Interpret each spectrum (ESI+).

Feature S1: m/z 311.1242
122.0713 5
231.1131 7 C13H15N2O2+
247.1082 9 C13H15N2O3+
249.1234 4 C13H17N2O3+
265.1178 7 C13H17N2O4+
275.1028 18 C14H15N2O4+
293.1132 47 C14H17N2O5+
293.1493 3
294.0993 3
311.1241 100 C14H19N2O6+ (precursor)
What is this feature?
Ion C14H19N2O6+, likely [M+H]+ of C14H18N2O6; structure open. RT = 1.1 min

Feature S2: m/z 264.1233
104.0706 2 C4H10NO2+
111.0443 2 C6H7O2+
134.0812 3 C5H12NO3+
144.0656 40 C6H10NO3+
190.0712 5
218.1173 3 C13H16NO2+
232.1179 2
246.1119 4 C14H16NO3+
246.1494 2
264.1239 100 C14H18NO4+ (precursor)
Best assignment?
Ion C14H18NO4+, likely [M+H]+ of C14H17NO4; structure open. RT = 1.1 min.
Possible structures for C14H17NO4 [M+H]+ (probability): 0.31 2-morpholin-4-yl-4-oxo-4-phenylbutanoic acid, O=C(CC(C(=O)O)N1CCOCC1)c1ccccc1 | 0.69 not listed

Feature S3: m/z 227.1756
100.1122 100 C6H14N+
209.0931 4
209.1650 31 C12H21N2O+
210.1126 9
227.1772 47 C12H23N2O2+ (precursor)
What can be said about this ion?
The ion is C12H23N2O2+. RT = 1.2 min

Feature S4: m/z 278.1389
99.0444 1 C5H7O2+
122.0713 2
218.1175 2 C13H16NO2+
232.0968 1 C13H14NO3+
232.1330 2 C14H18NO2+
242.1535 1
250.1072 1 C13H16NO4+
260.0932 1
260.1283 4 C15H18NO3+
278.1396 100 C15H20NO4+ (precursor)
Annotation?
The ion is C15H20NO4+. RT = 1.2 min

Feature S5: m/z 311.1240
86.0966 4 C5H12N+
247.1077 7 C13H15N2O3+
249.1241 5 C13H17N2O3+
257.0932 4
265.1184 8 C13H17N2O4+
275.1031 20 C14H15N2O4+
293.1131 41 C14H17N2O5+
293.1497 4
294.0954 6
311.1242 100 C14H19N2O6+ (precursor)
What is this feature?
Ion C14H19N2O6+, likely [M+H]+ of C14H18N2O6; structure open. RT = 1.2 min

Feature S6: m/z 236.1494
94.0652 20 C6H8N+
95.0492 36 C6H7O+
112.0757 71 C6H10NO+
127.0754 68 C7H11O2+
138.0661 18
154.0863 49 C8H12NO2+
159.1018 20 C8H15O3+
186.1124 39 C9H16NO3+
218.1175 32
218.1385 100 C10H20NO4+
Annotation?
The ion is C10H22NO5+. RT = 1.3 min

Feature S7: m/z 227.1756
83.0857 4 C6H11+
100.1121 100 C6H14N+
209.1650 32 C12H21N2O+
210.1126 10
227.1760 47 C12H23N2O2+ (precursor)
Best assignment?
The ion is C12H23N2O2+. RT = 1.3 min

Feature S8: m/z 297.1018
81.0449 4 C4H5N2+
122.0713 100 C6H8N3+
269.1068 7 C11H17N4O2S+
297.1021 69 C12H17N4O3S+ (precursor)
Identity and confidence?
Ion formula probably C12H17N4O3S+. RT = 1.3 min

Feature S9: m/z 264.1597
111.0443 1 C6H7O2+
144.0656 31 C6H10NO3+
190.0709 5
218.1173 2 C13H16NO2+
246.1123 3
246.1495 1 C15H20NO2+
264.1597 100 C15H22NO3+ (precursor)
Identity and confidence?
The ion is C15H22NO3+. RT = 1.3 min

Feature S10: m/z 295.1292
122.0712 3
233.1288 3 C13H17N2O2+
249.0887 3
249.1230 5 C13H17N2O3+
259.0745 3
259.1081 5 C14H15N2O3+
265.1297 4
277.0824 14
277.1185 23 C14H17N2O4+
295.1302 100 C14H19N2O5+ (precursor)
What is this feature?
The ion is C14H19N2O5+. RT = 1.3 min

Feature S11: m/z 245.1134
88.0758 10 C4H10NO+
99.0441 7 C5H7O2+
100.1121 26 C6H14N+
101.1155 24
140.0705 7 C7H10NO2+
185.0921 28 C8H13N2O3+
186.0762 10 C8H12NO4+
203.1027 100 C8H15N2O4+
210.1683 15
228.1789 10
What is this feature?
Ion C10H17N2O5+, likely [M+H]+ of C10H16N2O5; structure open. RT = 1.3 min

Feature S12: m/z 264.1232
111.0441 2 C6H7O2+
144.0656 29 C6H10NO3+
190.0714 4
204.1018 2 C12H14NO2+
218.1172 3 C13H16NO2+
220.1315 2
246.1120 4 C14H16NO3+
246.1495 2
247.1100 2
264.1238 100 C14H18NO4+ (precursor)
Annotation?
The ion is C14H18NO4+. RT = 1.3 min

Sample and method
Source given for the study: environmental samples
Instrument: Q Exactive
Extract: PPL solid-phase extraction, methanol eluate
Setting: dark incubation experiment
Material: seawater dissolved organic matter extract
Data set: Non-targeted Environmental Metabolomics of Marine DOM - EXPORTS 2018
